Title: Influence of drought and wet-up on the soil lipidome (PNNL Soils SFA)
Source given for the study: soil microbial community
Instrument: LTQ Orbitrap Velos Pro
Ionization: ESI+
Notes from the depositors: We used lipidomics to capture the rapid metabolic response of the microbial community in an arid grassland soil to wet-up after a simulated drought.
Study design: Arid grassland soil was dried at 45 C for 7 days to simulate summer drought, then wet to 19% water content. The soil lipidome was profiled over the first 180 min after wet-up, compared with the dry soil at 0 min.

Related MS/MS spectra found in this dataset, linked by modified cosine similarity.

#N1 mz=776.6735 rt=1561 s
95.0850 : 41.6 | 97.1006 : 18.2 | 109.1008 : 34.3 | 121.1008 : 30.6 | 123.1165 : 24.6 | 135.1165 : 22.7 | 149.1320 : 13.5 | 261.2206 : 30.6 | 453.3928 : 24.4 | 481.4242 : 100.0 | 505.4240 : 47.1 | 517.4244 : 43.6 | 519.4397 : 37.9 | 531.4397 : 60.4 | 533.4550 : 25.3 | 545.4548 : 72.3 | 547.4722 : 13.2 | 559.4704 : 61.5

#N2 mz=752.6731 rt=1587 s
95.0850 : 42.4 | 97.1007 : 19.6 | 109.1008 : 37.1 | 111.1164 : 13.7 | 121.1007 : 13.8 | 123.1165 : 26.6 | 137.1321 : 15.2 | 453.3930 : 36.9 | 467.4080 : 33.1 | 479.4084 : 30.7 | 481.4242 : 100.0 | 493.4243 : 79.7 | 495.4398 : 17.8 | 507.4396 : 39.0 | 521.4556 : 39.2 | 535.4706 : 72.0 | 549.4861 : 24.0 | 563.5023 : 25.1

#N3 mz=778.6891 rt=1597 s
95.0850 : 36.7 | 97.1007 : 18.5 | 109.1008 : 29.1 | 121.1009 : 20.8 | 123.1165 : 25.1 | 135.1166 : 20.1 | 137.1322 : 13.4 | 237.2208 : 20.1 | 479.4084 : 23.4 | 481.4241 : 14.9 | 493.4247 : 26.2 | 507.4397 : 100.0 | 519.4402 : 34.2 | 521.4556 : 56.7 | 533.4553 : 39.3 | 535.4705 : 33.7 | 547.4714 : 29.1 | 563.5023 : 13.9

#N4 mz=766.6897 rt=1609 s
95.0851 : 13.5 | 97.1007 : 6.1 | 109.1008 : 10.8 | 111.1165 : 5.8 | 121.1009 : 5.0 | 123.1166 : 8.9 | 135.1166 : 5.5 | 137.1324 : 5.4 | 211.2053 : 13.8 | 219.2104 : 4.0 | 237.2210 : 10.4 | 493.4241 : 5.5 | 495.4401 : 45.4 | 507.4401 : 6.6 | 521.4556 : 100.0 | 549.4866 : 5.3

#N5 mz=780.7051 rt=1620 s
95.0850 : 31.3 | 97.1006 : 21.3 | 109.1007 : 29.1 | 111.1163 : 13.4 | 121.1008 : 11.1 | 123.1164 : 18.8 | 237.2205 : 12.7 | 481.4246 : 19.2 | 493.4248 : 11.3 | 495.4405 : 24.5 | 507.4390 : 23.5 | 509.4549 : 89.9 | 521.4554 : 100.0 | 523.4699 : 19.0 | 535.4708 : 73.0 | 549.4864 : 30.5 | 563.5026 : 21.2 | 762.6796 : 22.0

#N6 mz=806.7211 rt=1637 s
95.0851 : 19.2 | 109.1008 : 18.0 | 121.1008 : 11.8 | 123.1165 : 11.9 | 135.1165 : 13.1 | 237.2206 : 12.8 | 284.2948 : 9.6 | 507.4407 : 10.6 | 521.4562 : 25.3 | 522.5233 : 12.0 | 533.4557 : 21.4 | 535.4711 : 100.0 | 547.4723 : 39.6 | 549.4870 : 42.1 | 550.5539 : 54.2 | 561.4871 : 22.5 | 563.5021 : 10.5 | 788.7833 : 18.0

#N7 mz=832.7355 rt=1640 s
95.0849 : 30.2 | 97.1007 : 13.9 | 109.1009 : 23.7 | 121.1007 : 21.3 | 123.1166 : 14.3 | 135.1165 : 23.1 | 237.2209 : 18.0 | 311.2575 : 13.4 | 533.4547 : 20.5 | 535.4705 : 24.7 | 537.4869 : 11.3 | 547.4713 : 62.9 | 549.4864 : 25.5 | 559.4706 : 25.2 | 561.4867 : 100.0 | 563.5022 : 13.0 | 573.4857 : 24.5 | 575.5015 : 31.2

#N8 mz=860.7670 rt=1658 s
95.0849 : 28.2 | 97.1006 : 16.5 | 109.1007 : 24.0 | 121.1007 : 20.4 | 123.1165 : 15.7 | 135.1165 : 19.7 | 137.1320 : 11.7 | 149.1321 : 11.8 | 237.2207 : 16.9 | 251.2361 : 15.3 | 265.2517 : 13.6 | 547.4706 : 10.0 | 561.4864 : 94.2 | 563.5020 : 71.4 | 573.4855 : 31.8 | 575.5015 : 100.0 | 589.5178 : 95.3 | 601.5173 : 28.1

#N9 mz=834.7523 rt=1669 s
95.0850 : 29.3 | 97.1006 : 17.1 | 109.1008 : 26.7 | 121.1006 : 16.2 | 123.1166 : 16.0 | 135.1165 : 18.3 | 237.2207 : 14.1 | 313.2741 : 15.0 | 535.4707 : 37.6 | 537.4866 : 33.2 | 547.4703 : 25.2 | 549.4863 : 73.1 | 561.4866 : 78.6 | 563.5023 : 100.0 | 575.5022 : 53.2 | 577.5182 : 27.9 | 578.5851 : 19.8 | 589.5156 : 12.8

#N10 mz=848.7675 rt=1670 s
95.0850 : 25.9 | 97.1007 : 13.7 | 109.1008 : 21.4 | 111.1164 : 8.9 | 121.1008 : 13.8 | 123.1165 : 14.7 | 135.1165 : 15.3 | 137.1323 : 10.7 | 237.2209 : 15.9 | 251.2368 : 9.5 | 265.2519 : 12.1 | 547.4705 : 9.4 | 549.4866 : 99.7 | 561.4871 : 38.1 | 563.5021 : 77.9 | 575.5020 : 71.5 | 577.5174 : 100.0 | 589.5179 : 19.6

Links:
N9 - N7: 2.0167 (+H2)
N7 - N3: 54.0464 (+C4H6)
N7 - N6: 26.0145 (+C2H2)
N7 - N1: 56.0620 (+C4H8)
N8 - N9: 26.0147 (+C2H2)
N3 - N2: 26.0160 (+C2H2)
N3 - N4: 11.9994 (+C)
N8 - N10: 11.9995 (+C)
N5 - N2: 28.0320 (+C2H4)

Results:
N7: Lipid: TG 49:3 (C52H94O6, [M+NH4]+).
N9: Level 3: TG 49:2 | C52H96O6 | [M+NH4]+. Sum composition; the individual chains are not resolved.
N3: [M+NH4]+ of TG 45:2, C48H88O6 (rule-based lipid annotation). Only the total of carbons and double bonds is known.
N6: Composition C50H96NO6+; not identified further. Likely class: Glycerolipids.
N1: Fragments: 559.4704 C36H63O4+, 545.4548 C35H61O4+, 531.4397 C34H59O4+, 481.4242 C30H57O4+. [M+NH4]+ of TG 45:3, C48H86O6 (rule-based lipid annotation).
N8: Level 3: TG 51:3 | C54H98O6 | [M+NH4]+.
N2: Level 3: TG 43:1 | C46H86O6 | [M+NH4]+.
N4: Assigned ions: 521.4556 C33H61O4+, 495.4401 C31H59O4+, 237.2210 C16H29O+, 211.2053 C14H27O+, 109.1008 C8H13+, 95.0851 C7H11+. triacylglycerol; TG 44:1; C47H88O6; [M+NH4]+.
N10: triacylglycerol; TG 50:2; C53H98O6; [M+NH4]+.
N5: [M+NH4]+ of TG 45:1, C48H90O6 (rule-based lipid annotation). Only the total of carbons and double bonds is known.
